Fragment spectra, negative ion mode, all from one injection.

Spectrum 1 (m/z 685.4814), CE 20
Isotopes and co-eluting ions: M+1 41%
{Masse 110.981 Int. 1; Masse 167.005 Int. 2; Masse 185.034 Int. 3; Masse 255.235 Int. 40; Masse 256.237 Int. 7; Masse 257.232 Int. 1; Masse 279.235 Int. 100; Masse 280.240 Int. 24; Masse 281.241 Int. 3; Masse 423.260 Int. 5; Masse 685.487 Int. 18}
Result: C38H70O8P-; most likely C38H71O8P as [M-H]-. No structure assigned. Class: Glycerophospholipids. Estimated probability 0.99. It comes off at 4.0 min.
Peak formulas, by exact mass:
279.235 = C18H31O2-
685.487 = precursor
Chance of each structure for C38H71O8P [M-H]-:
CCCCCC=CCC=CCCCCCCCC(=O)OCC(COP(=O)(O)OC)OC(=O)CCCCCCCCCCCCCCC (in silico): 0.13
CCCCCCC=CCCCCCCCC(=O)OCC(COP(=O)(O)OC)OC(=O)CCCCCCCC=CCCCCCCCC: 0.11
CCCCCCCC=CCCCCCCCC(=O)OCC(COP(=O)(O)OC)OC(=O)CCCCCCCC=CCCCCCCC: 0.04
none of these: 0.72

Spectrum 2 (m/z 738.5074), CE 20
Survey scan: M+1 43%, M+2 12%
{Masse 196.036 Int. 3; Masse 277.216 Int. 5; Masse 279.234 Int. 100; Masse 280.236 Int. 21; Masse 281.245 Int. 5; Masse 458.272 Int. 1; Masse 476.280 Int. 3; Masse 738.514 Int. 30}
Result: [M-H]- of PE 18:2_18:2, C41H74NO8P (rule-based lipid annotation). It comes off at 4.0 min.
Peak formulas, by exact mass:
277.216 = C18H29O2-
279.234 = C18H31O2-
738.514 = precursor

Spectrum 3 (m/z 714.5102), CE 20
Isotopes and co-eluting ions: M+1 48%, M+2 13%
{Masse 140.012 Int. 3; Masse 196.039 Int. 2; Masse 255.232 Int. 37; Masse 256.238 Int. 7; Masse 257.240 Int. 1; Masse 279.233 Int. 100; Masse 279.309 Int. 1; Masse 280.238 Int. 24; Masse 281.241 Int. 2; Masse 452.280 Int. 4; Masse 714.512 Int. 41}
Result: phosphatidylethanolamine; PE 16:0_18:2; C39H74NO8P; [M-H]-. It comes off at 4.2 min.
Peak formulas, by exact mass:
255.232 = C16H31O2-
279.233 = C18H31O2-
452.280 = C21H43NO7P-
714.512 = precursor

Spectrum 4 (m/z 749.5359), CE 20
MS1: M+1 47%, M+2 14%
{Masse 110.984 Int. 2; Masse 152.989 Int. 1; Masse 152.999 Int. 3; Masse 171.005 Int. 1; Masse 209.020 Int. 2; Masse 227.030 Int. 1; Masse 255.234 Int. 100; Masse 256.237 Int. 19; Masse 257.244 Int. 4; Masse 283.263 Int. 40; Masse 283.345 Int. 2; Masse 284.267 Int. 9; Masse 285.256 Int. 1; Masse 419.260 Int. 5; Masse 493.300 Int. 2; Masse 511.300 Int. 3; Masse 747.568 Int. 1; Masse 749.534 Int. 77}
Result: C40H78O10P-; most likely C40H79O10P as [M-H]-. No structure assigned. Estimated probability 1.00. It comes off at 4.3 min.
Peak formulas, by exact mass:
255.234 = C16H31O2-
283.263 = C18H35O2-
419.260 = C21H40O6P-
749.534 = precursor

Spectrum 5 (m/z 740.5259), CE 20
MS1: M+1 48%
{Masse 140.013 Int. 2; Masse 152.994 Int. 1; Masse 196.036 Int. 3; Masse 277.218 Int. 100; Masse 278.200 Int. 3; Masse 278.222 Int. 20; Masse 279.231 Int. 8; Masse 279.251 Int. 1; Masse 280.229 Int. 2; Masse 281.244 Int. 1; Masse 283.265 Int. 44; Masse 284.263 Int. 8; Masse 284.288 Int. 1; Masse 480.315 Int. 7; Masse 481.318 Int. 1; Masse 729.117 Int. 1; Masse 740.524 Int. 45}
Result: Lipid: PE 18:0_18:3 (C41H76NO8P, [M-H]-). It comes off at 4.4 min.
Peak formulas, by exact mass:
277.218 = C18H29O2-
279.231 = C18H31O2-
283.265 = C18H35O2-
740.524 = precursor

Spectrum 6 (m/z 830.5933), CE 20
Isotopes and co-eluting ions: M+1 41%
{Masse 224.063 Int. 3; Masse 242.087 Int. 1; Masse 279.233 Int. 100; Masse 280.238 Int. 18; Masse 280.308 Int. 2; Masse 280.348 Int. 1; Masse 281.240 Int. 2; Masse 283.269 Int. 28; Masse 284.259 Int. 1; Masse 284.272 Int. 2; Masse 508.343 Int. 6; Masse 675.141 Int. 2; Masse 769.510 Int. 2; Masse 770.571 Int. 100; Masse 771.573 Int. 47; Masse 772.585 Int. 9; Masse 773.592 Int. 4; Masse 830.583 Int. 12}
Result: C45H85NO10P-; most likely C44H84NO8P as [M+HCOO]-. No structure assigned. Class: Glycerophospholipids. Estimated probability 1.00. It comes off at 4.6 min.
Peak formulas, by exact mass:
279.233 = C18H31O2-
508.343 = C25H51NO7P-
770.571 = C43H81NO8P- (C2H4O2 lost)
772.585 = C43H83NO8P- (C2H2O2 lost)
830.583 = precursor

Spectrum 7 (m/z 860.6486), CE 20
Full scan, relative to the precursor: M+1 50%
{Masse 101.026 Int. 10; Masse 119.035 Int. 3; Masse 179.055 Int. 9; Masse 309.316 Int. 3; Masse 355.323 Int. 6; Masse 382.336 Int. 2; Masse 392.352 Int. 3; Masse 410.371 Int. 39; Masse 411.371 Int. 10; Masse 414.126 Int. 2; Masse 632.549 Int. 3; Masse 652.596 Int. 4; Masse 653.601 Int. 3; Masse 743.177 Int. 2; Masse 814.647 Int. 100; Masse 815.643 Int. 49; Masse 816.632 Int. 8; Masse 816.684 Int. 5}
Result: The ion is C47H90NO12-. Estimated probability 0.94. It comes off at 4.9 min.
Peak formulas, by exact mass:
179.055 = C6H11O6-
355.323 = C22H43O3-
814.647 = C46H88NO10- (CH2O2 lost)

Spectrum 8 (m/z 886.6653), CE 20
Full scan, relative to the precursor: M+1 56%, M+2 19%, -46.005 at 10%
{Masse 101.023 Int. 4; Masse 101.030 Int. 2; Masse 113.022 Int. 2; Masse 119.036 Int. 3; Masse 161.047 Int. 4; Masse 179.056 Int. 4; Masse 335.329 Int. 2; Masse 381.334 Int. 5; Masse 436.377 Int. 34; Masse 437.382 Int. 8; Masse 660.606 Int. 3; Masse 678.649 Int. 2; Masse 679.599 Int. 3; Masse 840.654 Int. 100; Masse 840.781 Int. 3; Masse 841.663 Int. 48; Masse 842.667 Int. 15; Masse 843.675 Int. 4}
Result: The ion is C49H92NO12-. Estimated probability 1.00. It comes off at 4.9 min.
Peak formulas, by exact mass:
381.334 = C24H45O3-
436.377 = C27H50NO3-
840.654 = C48H90NO10- (CH2O2 lost)

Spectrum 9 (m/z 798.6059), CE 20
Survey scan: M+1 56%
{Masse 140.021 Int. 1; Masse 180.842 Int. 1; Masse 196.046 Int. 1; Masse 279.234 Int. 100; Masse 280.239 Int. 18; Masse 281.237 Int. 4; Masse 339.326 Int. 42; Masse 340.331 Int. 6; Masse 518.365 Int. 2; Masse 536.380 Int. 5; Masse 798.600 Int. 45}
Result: C45H85NO8P-; most likely C45H86NO8P as [M-H]-. No structure assigned. Estimated probability 1.00. It comes off at 5.5 min.
Peak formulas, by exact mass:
279.234 = C18H31O2-
339.326 = C22H43O2-
798.600 = precursor

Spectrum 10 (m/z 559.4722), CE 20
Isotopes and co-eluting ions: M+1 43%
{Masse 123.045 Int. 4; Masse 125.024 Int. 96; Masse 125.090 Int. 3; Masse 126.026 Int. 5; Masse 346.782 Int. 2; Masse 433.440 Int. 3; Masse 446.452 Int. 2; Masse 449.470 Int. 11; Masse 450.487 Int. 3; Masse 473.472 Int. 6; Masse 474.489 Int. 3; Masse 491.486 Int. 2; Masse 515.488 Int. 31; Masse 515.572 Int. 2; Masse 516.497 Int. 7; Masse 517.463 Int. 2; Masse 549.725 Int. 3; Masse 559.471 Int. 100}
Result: C36H63O4-; most likely C36H64O4 as [M-H]-. No structure assigned. Estimated probability 0.93. It comes off at 5.6 min.
Peak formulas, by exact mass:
125.024 = C6H5O3-
473.472 = C33H61O- (C3H2O3 lost)
559.471 = precursor
Chance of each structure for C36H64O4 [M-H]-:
CCCCCCCCCCCCCCCCCCCCCCCCCCCCCC(=O)c1c(O)cc(O)cc1O (in silico): 0.12
none of these: 0.88

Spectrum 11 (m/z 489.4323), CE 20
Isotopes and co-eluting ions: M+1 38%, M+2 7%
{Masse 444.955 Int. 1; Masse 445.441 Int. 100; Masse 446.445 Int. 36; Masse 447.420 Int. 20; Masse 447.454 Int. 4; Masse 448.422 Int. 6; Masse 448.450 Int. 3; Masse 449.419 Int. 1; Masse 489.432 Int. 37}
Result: C32H57O3-; most likely C32H58O3 as [M-H]-. No structure assigned. Class: Pyrans. Estimated probability 1.00. It comes off at 5.6 min.
Peak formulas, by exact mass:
445.441 = C31H57O- (CO2 lost)
447.420 = C30H55O2- (C2H2O lost)
489.432 = precursor
Chance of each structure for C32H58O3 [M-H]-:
CCCCCCCCCCCCCCCCCCCCCCCCCCCc1cc(O)cc(=O)o1 (in silico): 0.15
isotenuifolide, C=C1OC(=O)C(=CCCCCCCCCCCCCCCCCCCCCCCCCCC)C1O: 0.03
none of these: 0.82

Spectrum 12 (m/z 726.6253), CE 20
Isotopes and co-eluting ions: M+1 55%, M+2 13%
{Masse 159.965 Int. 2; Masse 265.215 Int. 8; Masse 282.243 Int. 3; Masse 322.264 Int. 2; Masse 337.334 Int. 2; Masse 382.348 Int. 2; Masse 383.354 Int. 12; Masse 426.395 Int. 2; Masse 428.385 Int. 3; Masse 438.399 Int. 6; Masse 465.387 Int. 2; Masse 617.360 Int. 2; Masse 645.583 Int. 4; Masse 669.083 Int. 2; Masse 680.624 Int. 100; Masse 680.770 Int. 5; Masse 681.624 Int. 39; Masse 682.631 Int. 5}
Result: The ion is C43H84NO7-. Class: Sphingolipids. Estimated probability 1.00. It comes off at 5.7 min.
Peak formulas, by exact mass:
265.215 = C17H29O2-
383.354 = C24H47O3-
680.624 = C42H82NO5- (CH2O2 lost)

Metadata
Listed for the study as a whole: Arabidopsis thaliana, Oryza sativa, Solanum melongena, blank sample
Instrument: Waters XEVO-G2QTOF
Dataset: A lipidome atlas in MS-DIAL 4 (Plants study)
